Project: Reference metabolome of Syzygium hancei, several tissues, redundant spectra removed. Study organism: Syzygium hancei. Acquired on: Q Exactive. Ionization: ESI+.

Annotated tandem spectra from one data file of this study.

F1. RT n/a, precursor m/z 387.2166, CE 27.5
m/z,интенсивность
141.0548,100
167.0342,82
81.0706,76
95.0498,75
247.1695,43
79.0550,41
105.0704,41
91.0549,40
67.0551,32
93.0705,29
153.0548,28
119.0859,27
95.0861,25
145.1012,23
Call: Assigned ions: 167.0342 C8H7O4+, 141.0548 C7H9O3+, 81.0706 C6H9+. The ion is C23H31O5+.

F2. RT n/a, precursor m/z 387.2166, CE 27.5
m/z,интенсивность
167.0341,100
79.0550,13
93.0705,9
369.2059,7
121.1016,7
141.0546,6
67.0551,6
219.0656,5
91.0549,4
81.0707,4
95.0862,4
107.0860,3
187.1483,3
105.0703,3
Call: The ion is C23H31O5+.

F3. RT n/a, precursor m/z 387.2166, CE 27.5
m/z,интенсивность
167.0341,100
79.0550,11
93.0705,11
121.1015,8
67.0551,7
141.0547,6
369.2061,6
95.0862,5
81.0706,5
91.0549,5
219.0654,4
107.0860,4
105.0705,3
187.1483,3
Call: The ion is C23H31O5+.

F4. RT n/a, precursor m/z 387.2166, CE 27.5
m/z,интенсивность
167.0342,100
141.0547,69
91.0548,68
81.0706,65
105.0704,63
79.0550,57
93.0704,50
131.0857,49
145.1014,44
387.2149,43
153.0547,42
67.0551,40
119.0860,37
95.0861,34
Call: The ion is C23H31O5+.

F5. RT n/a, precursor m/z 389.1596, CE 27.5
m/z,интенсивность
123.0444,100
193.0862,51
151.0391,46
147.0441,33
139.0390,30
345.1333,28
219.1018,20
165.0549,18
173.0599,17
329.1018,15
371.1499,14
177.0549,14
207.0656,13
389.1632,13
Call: Assigned ions: 345.1333 C19H21O6+, 193.0862 C11H13O3+, 151.0391 C8H7O3+, 147.0441 C9H7O2+, 139.0390 C7H7O3+, 123.0444 C7H7O2+. Likely formula C21H24O7 ([M+H]+, ion C21H25O7+).

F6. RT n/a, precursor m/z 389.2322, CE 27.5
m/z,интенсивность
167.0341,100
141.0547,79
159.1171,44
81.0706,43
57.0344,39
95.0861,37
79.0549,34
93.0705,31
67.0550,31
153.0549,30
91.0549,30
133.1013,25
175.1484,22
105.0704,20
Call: Likely formula C23H32O5 ([M+H]+, ion C23H33O5+).

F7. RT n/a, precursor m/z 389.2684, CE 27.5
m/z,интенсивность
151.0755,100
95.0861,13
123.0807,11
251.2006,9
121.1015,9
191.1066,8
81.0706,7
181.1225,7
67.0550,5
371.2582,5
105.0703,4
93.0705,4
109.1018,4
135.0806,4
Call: The ion is C24H37O4+.

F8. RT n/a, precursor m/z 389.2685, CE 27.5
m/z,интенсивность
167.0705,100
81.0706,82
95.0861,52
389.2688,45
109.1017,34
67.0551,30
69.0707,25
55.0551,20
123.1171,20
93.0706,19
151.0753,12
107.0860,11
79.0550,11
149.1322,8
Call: The ion is C24H37O4+.

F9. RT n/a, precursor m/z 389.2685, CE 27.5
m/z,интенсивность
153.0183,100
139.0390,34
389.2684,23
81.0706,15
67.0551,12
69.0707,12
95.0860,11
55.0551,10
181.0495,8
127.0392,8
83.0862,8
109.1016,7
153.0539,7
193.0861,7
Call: The ion is C24H37O4+.

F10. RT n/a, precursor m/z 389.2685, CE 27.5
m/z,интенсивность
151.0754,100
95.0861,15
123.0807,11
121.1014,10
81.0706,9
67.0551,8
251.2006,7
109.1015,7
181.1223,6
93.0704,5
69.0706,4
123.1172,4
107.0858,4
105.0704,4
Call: The ion is C24H37O4+.

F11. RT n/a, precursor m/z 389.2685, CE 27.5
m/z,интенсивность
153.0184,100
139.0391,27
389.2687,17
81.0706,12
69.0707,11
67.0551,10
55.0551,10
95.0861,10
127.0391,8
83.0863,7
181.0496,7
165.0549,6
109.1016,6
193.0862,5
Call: Fragment formulas: 153.0184 C7H5O4+, 139.0391 C7H7O3+. The ion is C24H37O4+.

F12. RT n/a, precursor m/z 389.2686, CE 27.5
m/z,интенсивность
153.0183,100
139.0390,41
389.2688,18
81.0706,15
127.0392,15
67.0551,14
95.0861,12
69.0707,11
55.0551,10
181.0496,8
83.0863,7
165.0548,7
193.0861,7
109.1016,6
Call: The ion is C24H37O4+.

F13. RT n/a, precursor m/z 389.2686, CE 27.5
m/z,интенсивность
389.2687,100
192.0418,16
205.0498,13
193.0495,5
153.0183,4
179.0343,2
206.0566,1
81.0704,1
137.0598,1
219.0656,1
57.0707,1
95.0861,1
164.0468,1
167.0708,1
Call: The ion is C24H37O4+. Likely class: Benzopyrans.

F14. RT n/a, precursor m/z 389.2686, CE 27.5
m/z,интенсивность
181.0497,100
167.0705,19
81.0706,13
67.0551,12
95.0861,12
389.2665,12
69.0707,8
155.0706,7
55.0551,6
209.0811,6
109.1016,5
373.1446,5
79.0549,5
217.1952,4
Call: Fragments: 181.0497 C9H9O4+, 167.0705 C9H11O3+. The ion is C24H37O4+.

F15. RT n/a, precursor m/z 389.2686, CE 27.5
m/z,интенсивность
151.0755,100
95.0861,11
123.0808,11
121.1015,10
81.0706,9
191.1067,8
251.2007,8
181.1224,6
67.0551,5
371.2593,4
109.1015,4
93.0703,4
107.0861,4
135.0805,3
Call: Main product ions: 151.0755 C9H11O2+, 123.0808 C8H11O+, 121.1015 C9H13+, 95.0861 C7H11+. The ion is C24H37O4+.

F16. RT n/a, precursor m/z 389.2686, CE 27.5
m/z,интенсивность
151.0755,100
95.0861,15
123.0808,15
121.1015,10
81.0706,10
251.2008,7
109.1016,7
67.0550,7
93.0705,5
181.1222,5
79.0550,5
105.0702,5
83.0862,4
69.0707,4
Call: Peaks explained: 151.0755 C9H11O2+, 123.0808 C8H11O+, 121.1015 C9H13+, 95.0861 C7H11+. The ion is C24H37O4+.

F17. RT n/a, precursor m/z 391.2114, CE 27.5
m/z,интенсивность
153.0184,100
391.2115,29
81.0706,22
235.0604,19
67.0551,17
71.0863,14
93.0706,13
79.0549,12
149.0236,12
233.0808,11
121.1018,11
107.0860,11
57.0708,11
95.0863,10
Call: The ion is C22H31O6+.

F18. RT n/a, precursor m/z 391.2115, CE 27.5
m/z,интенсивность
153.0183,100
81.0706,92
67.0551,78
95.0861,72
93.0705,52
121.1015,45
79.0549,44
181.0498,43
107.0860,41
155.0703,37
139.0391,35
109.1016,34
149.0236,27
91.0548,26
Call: The ion is C22H31O6+.

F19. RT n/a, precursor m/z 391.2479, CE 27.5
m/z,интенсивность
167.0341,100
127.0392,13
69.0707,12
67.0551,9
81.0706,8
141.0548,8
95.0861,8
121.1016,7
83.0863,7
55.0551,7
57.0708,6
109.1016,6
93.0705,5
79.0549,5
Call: The ion is C23H35O5+.

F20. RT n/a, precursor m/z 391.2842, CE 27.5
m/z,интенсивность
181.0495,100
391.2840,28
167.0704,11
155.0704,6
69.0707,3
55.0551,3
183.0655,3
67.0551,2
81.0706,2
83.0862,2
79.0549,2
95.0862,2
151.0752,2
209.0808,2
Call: The ion is C24H39O4+.

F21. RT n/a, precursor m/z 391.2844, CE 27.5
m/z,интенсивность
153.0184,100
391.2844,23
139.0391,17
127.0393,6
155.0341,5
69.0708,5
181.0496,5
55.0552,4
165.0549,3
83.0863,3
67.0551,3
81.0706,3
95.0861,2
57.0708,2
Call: The ion is C24H39O4+.

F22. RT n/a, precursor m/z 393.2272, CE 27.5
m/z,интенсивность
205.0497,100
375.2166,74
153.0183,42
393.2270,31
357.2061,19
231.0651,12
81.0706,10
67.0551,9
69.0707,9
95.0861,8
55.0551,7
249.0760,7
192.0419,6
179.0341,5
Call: The ion is C22H33O6+.

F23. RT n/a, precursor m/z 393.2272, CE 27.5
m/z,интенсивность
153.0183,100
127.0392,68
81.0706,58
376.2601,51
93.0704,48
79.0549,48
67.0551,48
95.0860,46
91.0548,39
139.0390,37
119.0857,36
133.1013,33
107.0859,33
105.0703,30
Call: The ion is C22H33O6+.

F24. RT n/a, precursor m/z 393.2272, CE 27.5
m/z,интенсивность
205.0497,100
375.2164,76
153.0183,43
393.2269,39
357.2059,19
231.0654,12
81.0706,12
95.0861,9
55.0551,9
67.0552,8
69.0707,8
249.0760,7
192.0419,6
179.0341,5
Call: The ion is C22H33O6+.

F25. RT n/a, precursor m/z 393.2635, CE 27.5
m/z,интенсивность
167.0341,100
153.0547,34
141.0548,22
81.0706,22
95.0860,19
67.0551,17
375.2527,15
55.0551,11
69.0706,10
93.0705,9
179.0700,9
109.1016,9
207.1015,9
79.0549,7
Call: The ion is C23H37O5+.

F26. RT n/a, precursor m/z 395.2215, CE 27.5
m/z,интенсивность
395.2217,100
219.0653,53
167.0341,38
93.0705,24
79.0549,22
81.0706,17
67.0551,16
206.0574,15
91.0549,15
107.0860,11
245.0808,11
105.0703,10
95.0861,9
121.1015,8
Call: Main product ions: 219.0653 C12H11O4+, 167.0341 C8H7O4+, 93.0705 C7H9+, 79.0549 C6H7+. The ion is C25H31O4+.

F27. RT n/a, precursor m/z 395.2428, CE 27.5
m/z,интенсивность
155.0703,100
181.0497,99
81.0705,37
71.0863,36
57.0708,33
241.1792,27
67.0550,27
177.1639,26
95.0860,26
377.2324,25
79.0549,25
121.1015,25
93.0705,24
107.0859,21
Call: Likely formula C22H34O6 ([M+H]+, ion C22H35O6+).

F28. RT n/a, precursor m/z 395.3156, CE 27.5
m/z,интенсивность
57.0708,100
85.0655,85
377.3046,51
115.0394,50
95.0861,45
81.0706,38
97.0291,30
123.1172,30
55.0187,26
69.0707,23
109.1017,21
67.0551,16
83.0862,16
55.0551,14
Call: Fragment formulas: 115.0394 C5H7O3+, 85.0655 C5H9O+, 57.0708 C4H9+. The ion is C24H43O4+.

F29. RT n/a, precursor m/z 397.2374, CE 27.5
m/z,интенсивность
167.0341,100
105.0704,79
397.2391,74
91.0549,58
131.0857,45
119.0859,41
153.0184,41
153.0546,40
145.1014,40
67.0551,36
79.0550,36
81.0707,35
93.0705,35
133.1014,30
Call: Main product ions: 167.0341 C8H7O4+, 153.0184 C7H5O4+, 131.0857 C10H11+, 119.0859 C9H11+, 105.0704 C8H9+, 91.0549 C7H7+. The ion is C25H33O4+.

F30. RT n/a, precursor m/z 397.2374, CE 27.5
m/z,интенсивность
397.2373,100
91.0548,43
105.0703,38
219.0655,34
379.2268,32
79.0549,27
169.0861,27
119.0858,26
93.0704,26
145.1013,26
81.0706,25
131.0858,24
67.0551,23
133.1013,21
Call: The ion is C25H33O4+.
